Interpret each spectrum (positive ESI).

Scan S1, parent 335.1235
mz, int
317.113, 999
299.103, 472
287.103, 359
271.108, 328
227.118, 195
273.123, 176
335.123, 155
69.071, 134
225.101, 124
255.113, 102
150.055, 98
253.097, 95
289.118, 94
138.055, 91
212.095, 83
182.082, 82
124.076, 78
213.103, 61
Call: Likely formula C16H18N2O6 ([M+H]+, ion C16H19N2O6+). CE 27.5.
Peaks:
  69.071 C5H9+
  124.076 C7H10NO+
  138.055 C7H8NO2+ (loss of C9H11NO4)
  150.055 C8H8NO2+ (loss of C8H11NO4)
  182.082 C9H12NO3+ (loss of C7H7NO3)
  213.103 C13H13N2O+ (loss of C3H6O5)
  227.118 C14H15N2O+ (loss of C2H4O5)
  253.097 C15H13N2O2+ (loss of CH6O4)
  255.113 C15H15N2O2+ (loss of CH4O4)
  271.108 C15H15N2O3+ (loss of CH2O2 + H2O)
  273.123 C15H17N2O3+ (loss of CH2O3)
  287.103 C15H15N2O4+ (loss of CH4O2)
  289.118 C15H17N2O4+ (loss of CH2O2)
  299.103 C16H15N2O4+ (loss of 2 H2O)
  317.113 C16H17N2O5+ (loss of H2O)
  335.123 precursor

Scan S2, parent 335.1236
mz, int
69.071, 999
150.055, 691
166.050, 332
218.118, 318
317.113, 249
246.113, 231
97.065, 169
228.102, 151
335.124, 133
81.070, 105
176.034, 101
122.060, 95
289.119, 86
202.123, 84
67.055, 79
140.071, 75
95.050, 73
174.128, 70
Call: The ion is C16H19N2O6+. CE 27.5.
Peaks:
  67.055 C5H7+
  69.071 C5H9+
  81.070 C6H9+
  95.050 C6H7O+
  97.065 C6H9O+
  122.060 C7H8NO+
  140.071 C7H10NO2+ (loss of C9H9NO4)
  150.055 C8H8NO2+ (loss of C8H11NO4)
  166.050 C8H8NO3+ (loss of C8H11NO3)
  174.128 C12H16N+ (loss of C4H3NO6)
  176.034 C9H6NO3+ (loss of C7H13NO3)
  202.123 C13H16NO+ (loss of C3H3NO5)
  218.118 C13H16NO2+ (loss of C3H3NO4)
  228.102 C14H14NO2+ (loss of C2H5NO4)
  246.113 C14H16NO3+ (loss of C2H3NO3)
  289.119 C15H17N2O4+ (loss of CH2O2)
  317.113 C16H17N2O5+ (loss of H2O)
  335.124 precursor

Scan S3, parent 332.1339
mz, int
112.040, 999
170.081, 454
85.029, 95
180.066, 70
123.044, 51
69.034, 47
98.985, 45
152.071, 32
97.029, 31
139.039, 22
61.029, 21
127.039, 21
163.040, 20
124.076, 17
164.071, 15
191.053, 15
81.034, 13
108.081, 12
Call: The ion is C14H22NO8+. CE 27.5.
Peaks:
  69.034 C4H5O+
  85.029 C4H5O2+
  112.040 C5H6NO2+
  123.044 C7H7O2+
  170.081 C8H12NO3+ (loss of C6H10O5)
  180.066 C9H10NO3+ (loss of C5H12O5)

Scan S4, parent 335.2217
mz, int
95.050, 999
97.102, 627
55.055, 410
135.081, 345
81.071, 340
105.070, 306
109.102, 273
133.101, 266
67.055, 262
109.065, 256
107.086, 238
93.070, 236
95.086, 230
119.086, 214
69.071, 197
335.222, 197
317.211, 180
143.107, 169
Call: The ion is C20H31O4+. CE 27.5.
Peaks:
  55.055 C4H7+
  67.055 C5H7+
  69.071 C5H9+
  81.071 C6H9+
  93.070 C7H9+
  95.050 C6H7O+
  95.086 C7H11+
  97.102 C7H13+
  105.070 C8H9+
  107.086 C8H11+
  109.065 C7H9O+
  109.102 C8H13+
  119.086 C9H11+
  133.101 C10H13+
  135.081 C9H11O+
  143.107 C8H15O2+ (loss of C12H16O2)
  317.211 C20H29O3+ (loss of H2O)
  335.222 precursor
Ranked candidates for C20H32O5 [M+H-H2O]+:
  15-keto Prostaglandin E1, CCCCCC(=O)C=CC1C(O)CC(=O)C1CCCCCCC(=O)O (14%)
  something else (86%)

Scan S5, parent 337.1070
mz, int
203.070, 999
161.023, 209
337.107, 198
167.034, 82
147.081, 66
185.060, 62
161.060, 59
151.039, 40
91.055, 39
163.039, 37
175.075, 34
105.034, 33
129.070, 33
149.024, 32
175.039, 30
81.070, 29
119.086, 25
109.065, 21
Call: The ion is C20H17O5+. CE 27.5.
Peaks:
  147.081 C10H11O+ (loss of C10H6O4)
  151.039 C8H7O3+ (loss of C12H10O2)
  161.023 C9H5O3+ (loss of C11H12O2)
  161.060 C10H9O2+ (loss of C10H8O3)
  167.034 C8H7O4+ (loss of C12H10O)
  185.060 C12H9O2+ (loss of C8H8O3)
  203.070 C12H11O3+ (loss of C8H6O2)
  337.107 precursor

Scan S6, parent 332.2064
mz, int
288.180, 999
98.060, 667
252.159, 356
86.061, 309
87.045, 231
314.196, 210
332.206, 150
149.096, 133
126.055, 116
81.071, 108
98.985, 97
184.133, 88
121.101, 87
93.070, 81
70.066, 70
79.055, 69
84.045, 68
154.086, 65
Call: Likely formula C16H29NO6 ([M+H]+, ion C16H30NO6+). Class: Carboxylic acids and derivatives. CE 27.5.
Peaks:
  70.066 C4H8N+
  79.055 C6H7+
  81.071 C6H9+
  84.045 C4H6NO+
  86.061 C4H8NO+
  87.045 C4H7O2+
  93.070 C7H9+
  98.060 C5H8NO+
  121.101 C9H13+
  126.055 C6H8NO2+
  149.096 C10H13O+ (loss of C6H17NO5)
  154.086 C8H12NO2+ (loss of C8H18O4)
  184.133 C10H18NO2+ (loss of C6H12O4)
  252.159 C14H22NO3+ (loss of C2H8O3)
  288.180 C14H26NO5+ (loss of C2H4O)
  314.196 C16H28NO5+ (loss of H2O)
  332.206 precursor

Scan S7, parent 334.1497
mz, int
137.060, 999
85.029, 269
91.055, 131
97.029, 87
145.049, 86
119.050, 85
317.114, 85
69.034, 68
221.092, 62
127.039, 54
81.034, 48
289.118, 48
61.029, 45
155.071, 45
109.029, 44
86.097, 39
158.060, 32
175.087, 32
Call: Likely formula C14H20O8 ([M+NH4]+, ion C14H24NO8+). Class: Organooxygen compounds. CE 27.5.
Peaks:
  61.029 C2H5O2+
  69.034 C4H5O+
  81.034 C5H5O+
  85.029 C4H5O2+
  91.055 C7H7+
  97.029 C5H5O2+
  109.029 C6H5O2+
  119.050 C8H7O+
  127.039 C6H7O3+
  137.060 C8H9O2+ (loss of C6H15NO6)
  145.049 C6H9O4+ (loss of C8H15NO4)
  155.071 C8H11O3+ (loss of C6H13NO5)
Ranked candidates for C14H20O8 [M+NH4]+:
  2-Hydroxy-4-(2-hydroxyethyl)phenyl-beta-D-glucopyranoside, OCCc1ccc(OC2OC(CO)C(O)C(O)C2O)c(O)c1 (20%)
  Cimidahurinine, OCCc1ccc(O)c(OC2OC(CO)C(O)C(O)C2O)c1 (9%)
  something else (71%)

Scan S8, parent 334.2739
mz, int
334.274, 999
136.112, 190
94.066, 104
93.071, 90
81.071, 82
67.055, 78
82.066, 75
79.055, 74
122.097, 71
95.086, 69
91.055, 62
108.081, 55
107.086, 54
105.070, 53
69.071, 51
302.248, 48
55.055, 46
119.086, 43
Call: The ion is C21H36NO2+. CE 27.5.
Peaks:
  55.055 C4H7+
  67.055 C5H7+
  69.071 C5H9+
  79.055 C6H7+
  81.071 C6H9+
  82.066 C5H8N+
  91.055 C7H7+
  93.071 C7H9+
  94.066 C6H8N+
  95.086 C7H11+
  105.070 C8H9+
  107.086 C8H11+
  108.081 C7H10N+
  119.086 C9H11+
  122.097 C8H12N+
  136.112 C9H14N+ (loss of C12H22O2)
  302.248 C20H32NO+ (loss of CH4O)
  334.274 precursor

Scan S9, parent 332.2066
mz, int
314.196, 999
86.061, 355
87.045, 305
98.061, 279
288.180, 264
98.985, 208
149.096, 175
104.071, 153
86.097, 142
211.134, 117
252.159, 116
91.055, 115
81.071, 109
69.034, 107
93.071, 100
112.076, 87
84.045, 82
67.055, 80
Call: Likely formula C16H29NO6 ([M+H]+, ion C16H30NO6+). CE 27.5.
Peaks:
  67.055 C5H7+
  69.034 C4H5O+
  81.071 C6H9+
  84.045 C4H6NO+
  86.061 C4H8NO+
  86.097 C5H12N+
  87.045 C4H7O2+
  91.055 C7H7+
  93.071 C7H9+
  98.061 C5H8NO+
  104.071 C4H10NO2+
  112.076 C6H10NO+
  149.096 C10H13O+ (loss of C6H17NO5)
  211.134 C12H19O3+ (loss of C4H11NO3)
  252.159 C14H22NO3+ (loss of C2H8O3)
  288.180 C14H26NO5+ (loss of C2H4O)
  314.196 C16H28NO5+ (loss of H2O)

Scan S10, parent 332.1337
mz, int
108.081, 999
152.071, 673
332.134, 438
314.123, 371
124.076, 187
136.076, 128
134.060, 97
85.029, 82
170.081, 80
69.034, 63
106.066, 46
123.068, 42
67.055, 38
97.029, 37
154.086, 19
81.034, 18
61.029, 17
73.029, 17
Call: The ion is C14H22NO8+. Class: Pyridines and derivatives. CE 27.5.
Peaks:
  69.034 C4H5O+
  85.029 C4H5O2+
  106.066 C7H8N+
  108.081 C7H10N+
  124.076 C7H10NO+
  134.060 C8H8NO+ (loss of C6H14O7)
  136.076 C8H10NO+ (loss of C6H12O7)
  152.071 C8H10NO2+ (loss of C6H12O6)
  170.081 C8H12NO3+ (loss of C6H10O5)
  314.123 C14H20NO7+ (loss of H2O)
  332.134 precursor

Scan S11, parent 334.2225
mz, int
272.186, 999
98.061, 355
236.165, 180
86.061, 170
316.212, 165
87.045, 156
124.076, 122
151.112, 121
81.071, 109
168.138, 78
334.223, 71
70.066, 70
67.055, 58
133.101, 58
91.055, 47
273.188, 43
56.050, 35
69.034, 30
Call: Likely formula C16H31NO6 ([M+H]+, ion C16H32NO6+). CE 27.5.
Peaks:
  67.055 C5H7+
  70.066 C4H8N+
  81.071 C6H9+
  86.061 C4H8NO+
  87.045 C4H7O2+
  91.055 C7H7+
  98.061 C5H8NO+
  124.076 C7H10NO+
  133.101 C10H13+
  151.112 C10H15O+ (loss of C6H17NO5)
  168.138 C10H18NO+ (loss of C6H14O5)
  236.165 C14H22NO2+ (loss of C2H10O4)
  272.186 C14H26NO4+ (loss of C2H6O2)
  316.212 C16H30NO5+ (loss of H2O)
  334.223 precursor

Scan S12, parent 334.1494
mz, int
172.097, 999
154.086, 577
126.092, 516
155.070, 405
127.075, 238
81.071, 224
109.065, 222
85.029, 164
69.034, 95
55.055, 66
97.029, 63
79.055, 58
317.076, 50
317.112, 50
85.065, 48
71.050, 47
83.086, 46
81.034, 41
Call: The ion is C14H24NO8+. CE 27.5.
Peaks:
  55.055 C4H7+
  69.034 C4H5O+
  71.050 C4H7O+
  79.055 C6H7+
  81.034 C5H5O+
  81.071 C6H9+
  83.086 C6H11+
  85.029 C4H5O2+
  85.065 C5H9O+
  97.029 C5H5O2+
  109.065 C7H9O+
  126.092 C7H12NO+
  127.075 C7H11O2+
  154.086 C8H12NO2+ (loss of C6H12O6)
  155.070 C8H11O3+ (loss of C6H13NO5)
  172.097 C8H14NO3+ (loss of C6H10O5)

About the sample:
Species named by the depositors: Artocarpus heterophyllus
Instrument: Q Exactive
Data set: Reference metabolome of Artocarpus heterophyllus, several tissues, redundant spectra removed
